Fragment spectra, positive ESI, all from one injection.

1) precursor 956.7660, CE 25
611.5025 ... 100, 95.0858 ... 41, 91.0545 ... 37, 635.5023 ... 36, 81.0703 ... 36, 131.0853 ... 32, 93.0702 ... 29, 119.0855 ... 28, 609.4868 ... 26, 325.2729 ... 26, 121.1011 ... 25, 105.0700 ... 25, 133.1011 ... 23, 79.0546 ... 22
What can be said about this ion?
Best ion formula, uncertain: C62H102NO6+. RT = 933 s.
Annotated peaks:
  79.0546 C6H7+
  81.0703 C6H9+
  91.0545 C7H7+
  93.0702 C7H9+
  95.0858 C7H11+
  105.0700 C8H9+
  119.0855 C9H11+
  121.1011 C9H13+
  131.0853 C10H11+
  133.1011 C10H13+
  325.2729 C20H37O3+
  609.4868 C40H65O4+
  611.5025 C40H67O4+
  635.5023 C42H67O4+

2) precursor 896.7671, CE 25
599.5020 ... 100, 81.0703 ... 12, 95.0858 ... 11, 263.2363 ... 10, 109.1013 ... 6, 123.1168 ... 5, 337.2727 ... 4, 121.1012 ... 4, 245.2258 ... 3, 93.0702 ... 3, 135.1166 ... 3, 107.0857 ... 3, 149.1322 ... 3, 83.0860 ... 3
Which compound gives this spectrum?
Level 3: TG 54:6 | C57H98O6 | [M+NH4]+. RT = 952 s.
Annotated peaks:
  81.0703 C6H9+
  95.0858 C7H11+
  109.1013 C8H13+
  123.1168 C9H15+
  263.2363 C18H31O+
  599.5020 C39H67O4+

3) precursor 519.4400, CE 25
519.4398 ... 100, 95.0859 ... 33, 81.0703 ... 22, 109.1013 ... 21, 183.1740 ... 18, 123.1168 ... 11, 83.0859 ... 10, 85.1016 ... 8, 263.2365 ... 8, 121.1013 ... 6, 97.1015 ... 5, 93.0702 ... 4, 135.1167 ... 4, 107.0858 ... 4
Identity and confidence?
The ion is C33H59O4+. Class: Glycerolipids. Estimated probability 0.94. RT = 914 s.
Annotated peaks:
  81.0703 C6H9+
  83.0859 C6H11+
  85.1016 C6H13+
  93.0702 C7H9+
  95.0859 C7H11+
  97.1015 C7H13+
  107.0858 C8H11+
  109.1013 C8H13+
  121.1013 C9H13+
  123.1168 C9H15+
  135.1167 C10H15+
  183.1740 C12H23O+
  263.2365 C18H31O+
  519.4398 C33H59O4+ precursor

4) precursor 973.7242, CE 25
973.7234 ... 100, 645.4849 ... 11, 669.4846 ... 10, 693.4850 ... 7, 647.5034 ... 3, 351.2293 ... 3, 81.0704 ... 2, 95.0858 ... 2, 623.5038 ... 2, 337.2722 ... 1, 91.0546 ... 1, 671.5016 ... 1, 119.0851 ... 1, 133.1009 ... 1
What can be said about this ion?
C63H98NaO6+; most likely C63H98O6 as [M+Na]+. No structure assigned. Class: Glycerolipids. Estimated probability 0.94. RT = 923 s.
Annotated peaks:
  81.0704 C6H9+
  91.0546 C7H7+
  95.0858 C7H11+
  119.0851 C9H11+
  133.1009 C10H13+
  337.2722 C19H38NaO3+
  351.2293 C22H32NaO2+
  645.4849 C41H66NaO4+
  669.4846 C43H66NaO4+
  671.5016 C43H68NaO4+
  693.4850 C45H66NaO4+
  973.7234 C63H98NaO6+ precursor

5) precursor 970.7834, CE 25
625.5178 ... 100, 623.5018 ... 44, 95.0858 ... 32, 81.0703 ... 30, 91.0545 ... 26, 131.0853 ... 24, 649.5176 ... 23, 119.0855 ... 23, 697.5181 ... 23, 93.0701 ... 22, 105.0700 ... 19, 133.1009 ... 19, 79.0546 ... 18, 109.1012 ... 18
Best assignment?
C63H104NO6+; most likely C63H100O6 as [M+NH4]+. No structure assigned. Class: Glycerolipids. Estimated probability 0.99. RT = 946 s.
Annotated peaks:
  79.0546 C6H7+
  81.0703 C6H9+
  91.0545 C7H7+
  93.0701 C7H9+
  95.0858 C7H11+
  105.0700 C8H9+
  109.1012 C8H13+
  119.0855 C9H11+
  131.0853 C10H11+
  133.1009 C10H13+
  623.5018 C41H67O4+
  625.5178 C41H69O4+
  649.5176 C43H69O4+
  697.5181 C47H69O4+

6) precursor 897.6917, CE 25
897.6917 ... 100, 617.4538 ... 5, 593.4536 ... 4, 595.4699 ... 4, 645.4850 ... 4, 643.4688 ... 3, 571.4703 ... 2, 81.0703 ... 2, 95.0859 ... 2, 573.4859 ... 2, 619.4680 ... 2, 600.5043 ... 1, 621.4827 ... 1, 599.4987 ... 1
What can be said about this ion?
C57H94NaO6+; most likely C57H94O6 as [M+Na]+. No structure assigned. Estimated probability 0.95. RT = 915 s.
Annotated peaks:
  81.0703 C6H9+
  95.0859 C7H11+
  571.4703 C35H64NaO4+
  573.4859 C35H66NaO4+
  593.4536 C37H62NaO4+
  595.4699 C37H64NaO4+
  617.4538 C39H62NaO4+
  643.4688 C41H64NaO4+
  645.4850 C41H66NaO4+
  897.6917 C57H94NaO6+ precursor

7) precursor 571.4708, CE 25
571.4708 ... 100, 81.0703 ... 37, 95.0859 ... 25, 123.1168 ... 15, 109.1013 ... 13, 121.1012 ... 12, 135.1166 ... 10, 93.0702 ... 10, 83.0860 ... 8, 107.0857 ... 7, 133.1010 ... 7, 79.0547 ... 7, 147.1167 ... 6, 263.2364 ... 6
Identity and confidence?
The ion is C37H63O4+. Class: Glycerolipids. Estimated probability 0.93. RT = 925 s.
Annotated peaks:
  79.0547 C6H7+
  81.0703 C6H9+
  83.0860 C6H11+
  93.0702 C7H9+
  95.0859 C7H11+
  107.0857 C8H11+
  109.1013 C8H13+
  121.1012 C9H13+
  123.1168 C9H15+
  133.1010 C10H13+
  135.1166 C10H15+
  147.1167 C11H15+
  263.2364 C18H31O+
  571.4708 C37H63O4+ precursor

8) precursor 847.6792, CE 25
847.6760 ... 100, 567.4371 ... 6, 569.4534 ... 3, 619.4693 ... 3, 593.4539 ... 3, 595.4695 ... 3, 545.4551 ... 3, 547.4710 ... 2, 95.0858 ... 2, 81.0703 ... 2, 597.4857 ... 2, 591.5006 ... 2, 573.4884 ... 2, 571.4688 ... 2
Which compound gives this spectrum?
C53H92NaO6+; most likely C53H92O6 as [M+Na]+. No structure assigned. Class: Glycerolipids. Estimated probability 0.96. RT = 923 s.
Annotated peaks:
  81.0703 C6H9+
  95.0858 C7H11+
  567.4371 C35H60NaO4+
  569.4534 C35H62NaO4+
  571.4688 C35H64NaO4+
  591.5006 C37H67O5+
  593.4539 C37H62NaO4+
  595.4695 C37H64NaO4+
  597.4857 C37H66NaO4+
  619.4693 C39H64NaO4+
  847.6760 C53H92NaO6+ precursor

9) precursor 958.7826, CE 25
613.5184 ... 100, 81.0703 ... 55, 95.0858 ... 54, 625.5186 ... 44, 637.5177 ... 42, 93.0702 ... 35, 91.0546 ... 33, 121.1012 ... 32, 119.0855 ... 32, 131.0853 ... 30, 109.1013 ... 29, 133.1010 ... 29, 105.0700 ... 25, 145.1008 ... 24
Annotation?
The ion is C62H104NO6+. Class: Glycerolipids. Estimated probability 0.98. RT = 948 s.
Annotated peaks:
  81.0703 C6H9+
  91.0546 C7H7+
  93.0702 C7H9+
  95.0858 C7H11+
  105.0700 C8H9+
  109.1013 C8H13+
  119.0855 C9H11+
  121.1012 C9H13+
  131.0853 C10H11+
  133.1010 C10H13+
  145.1008 C11H13+
  613.5184 C40H69O4+
  625.5186 C41H69O4+
  637.5177 C42H69O4+

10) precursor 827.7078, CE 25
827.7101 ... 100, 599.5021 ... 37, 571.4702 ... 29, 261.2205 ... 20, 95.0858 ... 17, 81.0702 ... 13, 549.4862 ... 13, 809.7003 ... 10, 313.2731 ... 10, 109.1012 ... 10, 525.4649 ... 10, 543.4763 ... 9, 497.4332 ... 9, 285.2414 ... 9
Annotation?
C53H95O6+; most likely C53H94O6 as [M+H]+. No structure assigned. Class: Glycerolipids. Estimated probability 0.95. RT = 950 s.
Annotated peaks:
  81.0702 C6H9+
  95.0858 C7H11+
  109.1012 C8H13+
  313.2731 C19H37O3+
  543.4763 C36H63O3+
  599.5021 C39H67O4+
  809.7003 C53H93O5+ (H2O lost)
  827.7101 C53H95O6+ precursor

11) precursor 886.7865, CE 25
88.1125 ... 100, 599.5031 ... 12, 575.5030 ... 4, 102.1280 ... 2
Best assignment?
The ion is C56H104NO6+. Class: Glycerolipids. Estimated probability 0.96. RT = 916 s.
Annotated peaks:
  599.5031 C39H67O4+

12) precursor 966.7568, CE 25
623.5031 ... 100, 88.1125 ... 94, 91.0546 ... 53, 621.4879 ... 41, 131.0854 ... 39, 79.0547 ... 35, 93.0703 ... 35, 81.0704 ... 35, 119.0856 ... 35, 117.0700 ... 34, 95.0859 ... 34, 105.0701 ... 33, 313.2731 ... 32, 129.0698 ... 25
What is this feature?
The ion is C63H100NO6+. Class: Glycerolipids. Estimated probability 0.95. RT = 928 s.
Annotated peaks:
  79.0547 C6H7+
  81.0704 C6H9+
  91.0546 C7H7+
  93.0703 C7H9+
  95.0859 C7H11+
  105.0701 C8H9+
  117.0700 C9H9+
  119.0856 C9H11+
  129.0698 C10H9+
  131.0854 C10H11+
  313.2731 C19H37O3+
  621.4879 C41H65O4+
  623.5031 C41H67O4+

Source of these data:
Species: Mus musculus
Mass spectrometer: Thermo Q Exactive Plus Orbitrap
Study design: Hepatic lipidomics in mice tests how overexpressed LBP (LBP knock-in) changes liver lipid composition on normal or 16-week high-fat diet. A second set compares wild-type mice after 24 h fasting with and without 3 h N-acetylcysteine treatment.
Method: positive mode, reversed phase C18
Treatment: 24 h fasting, no NAC
Material: liver
Genotype: wild type
Sample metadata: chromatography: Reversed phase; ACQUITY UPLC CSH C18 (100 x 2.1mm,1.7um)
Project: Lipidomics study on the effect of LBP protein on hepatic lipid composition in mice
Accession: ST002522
